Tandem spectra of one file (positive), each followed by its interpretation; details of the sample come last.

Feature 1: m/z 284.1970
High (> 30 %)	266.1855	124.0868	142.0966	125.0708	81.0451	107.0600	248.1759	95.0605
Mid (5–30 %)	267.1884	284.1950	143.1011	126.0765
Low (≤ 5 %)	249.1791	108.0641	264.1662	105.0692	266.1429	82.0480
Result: Ion C14H26N3O3+, likely [M+H]+ of C14H25N3O3; structure open. RT 47 s.
Peaks:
81.0451: C4H5N2+
95.0605: C5H7N2+
107.0600: C6H7N2+
124.0868: C6H10N3+
125.0708: C6H9N2O+
142.0966: C6H12N3O+
248.1759: C14H22N3O+ (2 H2O lost)
266.1855: C14H24N3O2+ (H2O lost)
284.1950: C14H26N3O3+ precursor
Ranked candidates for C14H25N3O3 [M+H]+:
CCCCCC(O)CC(=O)NC(CO)Cc1cnc[nH]1 (in silico) (0.07)
CCC(O)CCCCC(=O)NC(CO)Cc1cnc[nH]1 (in silico) (0.03)
O=C(CCCCCCCO)NC(CO)Cc1cnc[nH]1 (in silico) (0.03)
not listed (0.87)

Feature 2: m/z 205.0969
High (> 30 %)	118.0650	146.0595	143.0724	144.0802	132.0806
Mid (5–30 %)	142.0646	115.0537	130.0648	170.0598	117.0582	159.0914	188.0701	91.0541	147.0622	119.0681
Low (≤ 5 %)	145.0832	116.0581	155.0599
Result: Putatively Tryptophan (C11H12N2O2, [M+H]+): NC(Cc1c[nH]c2ccccc12)C(=O)O. Class: Indoles and derivatives. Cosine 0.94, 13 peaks. RT 52 s.
Peaks:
91.0541: C7H7+
115.0537: C9H7+ (C2H6N2O2 lost)
118.0650: C8H8N+ (C3H5NO2 lost)
130.0648: C9H8N+ indolylmethyl (quinolinium)
132.0806: C9H10N+ (C2H3NO2 lost)
142.0646: C10H8N+ (CH5NO2 lost)
143.0724: C10H9N+•
144.0802: C10H10N+ (CH3NO2 lost)
146.0595: C9H8NO+ (C2H5NO lost)
159.0914: C10H11N2+ tryptophan immonium
170.0598: C11H8NO+ (H2O + NH3 lost)
188.0701: C11H10NO2+ (NH3 lost)

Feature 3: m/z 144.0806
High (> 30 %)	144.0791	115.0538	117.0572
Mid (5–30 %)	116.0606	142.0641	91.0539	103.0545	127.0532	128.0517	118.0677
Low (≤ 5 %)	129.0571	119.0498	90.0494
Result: Composition C10H10N+; not identified further. Likely class: Indoles and derivatives. RT 70 s.
Peaks:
91.0539: C7H7+ (C3H3N lost)
103.0545: C8H7+ (C2H3N lost)
115.0538: C9H7+ (CH3N lost)
117.0572: C8H7N+•
127.0532: C10H7+ (NH3 lost)
144.0791: C10H10N+ precursor

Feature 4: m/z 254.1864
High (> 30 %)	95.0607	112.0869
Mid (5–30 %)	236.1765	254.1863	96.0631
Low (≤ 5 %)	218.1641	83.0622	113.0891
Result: Ion C13H24N3O2+, likely [M+H]+ of C13H23N3O2; structure open. Likely class: Fatty Acyls. RT 74 s.
Peaks:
95.0607: C5H7N2+
112.0869: C5H10N3+
254.1863: C13H24N3O2+ precursor
Ranked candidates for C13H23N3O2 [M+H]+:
CCCCCC(O)CC(=O)NCCc1cnc[nH]1 (in silico) (0.13)
not listed (0.87)

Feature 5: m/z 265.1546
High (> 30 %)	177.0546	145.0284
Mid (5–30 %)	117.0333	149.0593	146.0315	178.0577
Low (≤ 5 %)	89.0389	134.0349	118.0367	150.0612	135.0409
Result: C14H20N2O3, seen as [M+H]+. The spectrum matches Feruloylputrescine, COc1cc(C=CC(=O)NCCCCN)ccc1O (MSI level 2). Belongs to Cinnamic acids and derivatives. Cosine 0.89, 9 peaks. RT 116 s.
Peaks:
89.0389: C7H5+
117.0333: C8H5O+
145.0284: C9H5O2+
149.0593: C9H9O2+
177.0546: C10H9O3+ feruloyl acylium

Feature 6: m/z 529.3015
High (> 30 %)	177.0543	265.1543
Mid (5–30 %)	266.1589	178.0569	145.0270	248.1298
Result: Composition C28H41N4O6+; not identified further. Likely class: Cinnamic acids and derivatives. RT 120 s.
Peaks:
177.0543: C10H9O3+
265.1543: C14H21N2O3+

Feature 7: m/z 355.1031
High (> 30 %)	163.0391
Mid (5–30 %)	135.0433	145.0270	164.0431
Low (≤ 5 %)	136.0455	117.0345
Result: [M+H]+ of Chlorogenic Acid (C16H18O9); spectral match. O=C(C=Cc1ccc(O)c(O)c1)OC1CC(O)(C(=O)O)CC(O)C1O The isomer Cryptochlorogenic acid (O=C(C=Cc1ccc(O)c(O)c1)OC1C(O)CC(O)(C(=O)O)CC1O) fits about as well. Belongs to Organooxygen compounds. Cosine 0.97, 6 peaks. RT 132 s.
Peaks:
135.0433: C8H7O2+
163.0391: C9H7O3+

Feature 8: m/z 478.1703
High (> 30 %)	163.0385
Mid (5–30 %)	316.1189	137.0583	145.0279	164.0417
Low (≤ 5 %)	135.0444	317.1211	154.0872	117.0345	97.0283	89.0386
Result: Composition C23H28NO10+; not identified further. Likely class: Organooxygen compounds. RT 208 s.
Peaks:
135.0444: C8H7O2+
145.0279: C9H5O2+
163.0385: C9H7O3+

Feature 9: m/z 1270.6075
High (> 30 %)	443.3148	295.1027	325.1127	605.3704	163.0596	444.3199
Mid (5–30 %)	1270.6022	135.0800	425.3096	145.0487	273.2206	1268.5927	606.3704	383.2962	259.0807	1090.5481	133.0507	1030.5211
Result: Composition C58H96NO29+; not identified further. Likely class: Steroids and steroid derivatives. RT 236 s.
Peaks:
135.0800: C9H11O+
145.0487: C6H9O4+
163.0596: C6H11O5+
259.0807: C11H15O7+
273.2206: C19H29O+
295.1027: C11H19O9+
325.1127: C12H21O10+
425.3096: C21H45O8+
443.3148: C28H43O4+
1030.5211: C50H80NO21+
1090.5481: C45H88NO28+
1270.6022: C58H96NO29+ precursor
Ranked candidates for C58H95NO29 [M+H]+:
Esculeoside A, CC(=O)OC1CC(COC2OC(CO)C(O)C(O)C2O)CNC12OC1CC3C4CCC5CC(OC6OC(CO)C(OC7OC(CO)C(O)C(OC8OCC(O)C(O)C8O)C7OC7OC(CO)C(O)C(O)C7O)C(O)C6O)CCC5(C)C4CCC3(C)C1C2C (0.30)
CC(=O)OC1C(OC2OC(CO)C(O)C(O)C2O)C(C)CNC12OC1CC3C4CCC5CC(OC6OC(CO)C(OC7OC(CO)C(O)C(OC8OCC(O)C(O)C8O)C7OC7OC(CO)C(O)C(O)C7O)C(O)C6O)CCC5(C)C4CCC3(C)C1C2C (0.04)
not listed (0.66)

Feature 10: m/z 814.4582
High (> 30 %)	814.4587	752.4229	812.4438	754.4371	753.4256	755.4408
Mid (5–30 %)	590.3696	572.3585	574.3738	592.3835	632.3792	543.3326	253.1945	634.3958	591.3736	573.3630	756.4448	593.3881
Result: Unknown. RT 238 s.

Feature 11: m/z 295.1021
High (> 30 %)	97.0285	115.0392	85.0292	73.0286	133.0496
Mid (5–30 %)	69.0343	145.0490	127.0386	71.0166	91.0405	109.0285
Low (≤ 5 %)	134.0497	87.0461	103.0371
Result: Composition C11H19O9+; not identified further. RT 241 s.
Peaks:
69.0343: C4H5O+
73.0286: C3H5O2+
85.0292: C4H5O2+
97.0285: C5H5O2+
109.0285: C6H5O2+
115.0392: C5H7O3+
127.0386: C6H7O3+
133.0496: C5H9O4+
145.0490: C6H9O4+

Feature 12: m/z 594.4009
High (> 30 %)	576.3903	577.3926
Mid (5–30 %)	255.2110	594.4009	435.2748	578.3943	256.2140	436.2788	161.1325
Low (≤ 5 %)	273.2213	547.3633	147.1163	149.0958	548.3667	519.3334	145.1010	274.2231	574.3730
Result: Ion C33H56NO8+, likely [M+H]+ of C33H55NO8; structure open. Likely class: Steroids and steroid derivatives. RT 243 s.
Peaks:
161.1325: C12H17+
255.2110: C19H27+
273.2213: C19H29O+
435.2748: C25H39O6+
576.3903: C33H54NO7+ (H2O lost)
594.4009: C33H56NO8+ precursor
Ranked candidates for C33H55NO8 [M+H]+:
CC1CNC2(OC3CC4C5CCC6CC(OC7OC(CO)C(O)C(O)C7O)CCC6(C)C5CCC4(C)C3C2C)C(O)C1 (in silico) (0.18)
not listed (0.82)

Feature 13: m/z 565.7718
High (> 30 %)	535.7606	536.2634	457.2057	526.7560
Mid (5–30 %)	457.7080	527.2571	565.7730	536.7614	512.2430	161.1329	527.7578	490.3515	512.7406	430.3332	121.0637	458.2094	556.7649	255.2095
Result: No annotation. RT 254 s.

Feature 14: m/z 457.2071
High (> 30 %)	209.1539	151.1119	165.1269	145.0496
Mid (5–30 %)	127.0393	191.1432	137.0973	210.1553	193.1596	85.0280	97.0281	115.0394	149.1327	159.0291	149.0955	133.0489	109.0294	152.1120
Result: Composition C22H33O10+; not identified further. Likely class: Fatty Acyls. RT 254 s.
Peaks:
85.0280: C4H5O2+
97.0281: C5H5O2+
115.0394: C5H7O3+
127.0393: C6H7O3+
133.0489: C5H9O4+
145.0496: C6H9O4+
149.0955: C10H13O+
149.1327: C11H17+
151.1119: C10H15O+
159.0291: C6H7O5+
165.1269: C11H17O+
191.1432: C13H19O+
209.1539: C13H21O2+

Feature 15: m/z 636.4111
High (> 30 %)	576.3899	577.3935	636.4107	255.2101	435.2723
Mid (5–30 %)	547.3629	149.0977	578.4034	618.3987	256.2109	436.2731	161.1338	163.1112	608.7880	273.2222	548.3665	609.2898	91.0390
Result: Ion C35H58NO9+, likely [M+H]+ of C35H57NO9; structure open. Likely class: Steroids and steroid derivatives. RT 259 s.
Peaks:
91.0390: C3H7O3+
163.1112: C11H15O+
255.2101: C19H27+
435.2723: C25H39O6+
547.3629: C32H51O7+ (C3H7NO2 lost)
576.3899: C33H54NO7+ (C2H4O2 lost)
578.4034: C33H56NO7+ (C2H2O2 lost)
618.3987: C35H56NO8+ (H2O lost)
636.4107: C35H58NO9+ precursor
Ranked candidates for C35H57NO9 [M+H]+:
CC(=O)OC1CC(C)CNC12OC1CC3C4CCC5CC(OC6OC(CO)C(O)C(O)C6O)CCC5(C)C4CCC3(C)C1C2C (in silico) (0.19)
not listed (0.81)

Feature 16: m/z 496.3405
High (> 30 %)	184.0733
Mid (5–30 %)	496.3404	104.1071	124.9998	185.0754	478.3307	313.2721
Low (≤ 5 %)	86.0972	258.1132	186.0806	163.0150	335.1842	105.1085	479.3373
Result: Fragments are those of a lysophosphatidylcholine. Mass fits LPC 16:0, C24H50NO7P, as [M+H]+. RT 420 s.
Peaks:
104.1071: C5H14NO+
124.9998: C2H6O4P+
184.0733: C5H15NO4P+
313.2721: C19H37O3+
496.3404: C24H51NO7P+ precursor

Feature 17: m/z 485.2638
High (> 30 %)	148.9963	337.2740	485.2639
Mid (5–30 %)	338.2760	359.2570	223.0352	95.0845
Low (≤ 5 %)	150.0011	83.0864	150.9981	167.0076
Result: Ion C23H43NaO7P+, likely [M+Na]+ of C23H43O7P; structure open. Likely class: Glycerophospholipids. This ion alone may not settle the call. RT 443 s.
Peaks:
95.0845: C7H11+
148.9963: C2H7NaO4P+
167.0076: C2H9NaO5P+
337.2740: C21H37O3+
485.2639: C23H43NaO7P+ precursor

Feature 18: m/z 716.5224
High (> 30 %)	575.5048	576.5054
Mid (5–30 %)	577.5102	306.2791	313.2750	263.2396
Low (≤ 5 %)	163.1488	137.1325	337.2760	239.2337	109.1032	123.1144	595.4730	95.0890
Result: phosphatidylethanolamine; PE 34:2; C39H74NO8P; [M+H]+. Sum composition; the individual chains are not resolved. RT 601 s.
Peaks:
163.1488: C12H19+
306.2791: C20H36NO+

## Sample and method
Source given for the study: food metagenome
MS platform: maXis
Preparation in this study: Ethanol extraction (FoodOmics protocol); C18 reversed-phase UHPLC; Bruker maXis Impact qTOF, positive polarity, MS and MS/MS.
Method: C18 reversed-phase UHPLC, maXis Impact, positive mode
Extract: ethanol
Time: Day 4
Material: tomato
Data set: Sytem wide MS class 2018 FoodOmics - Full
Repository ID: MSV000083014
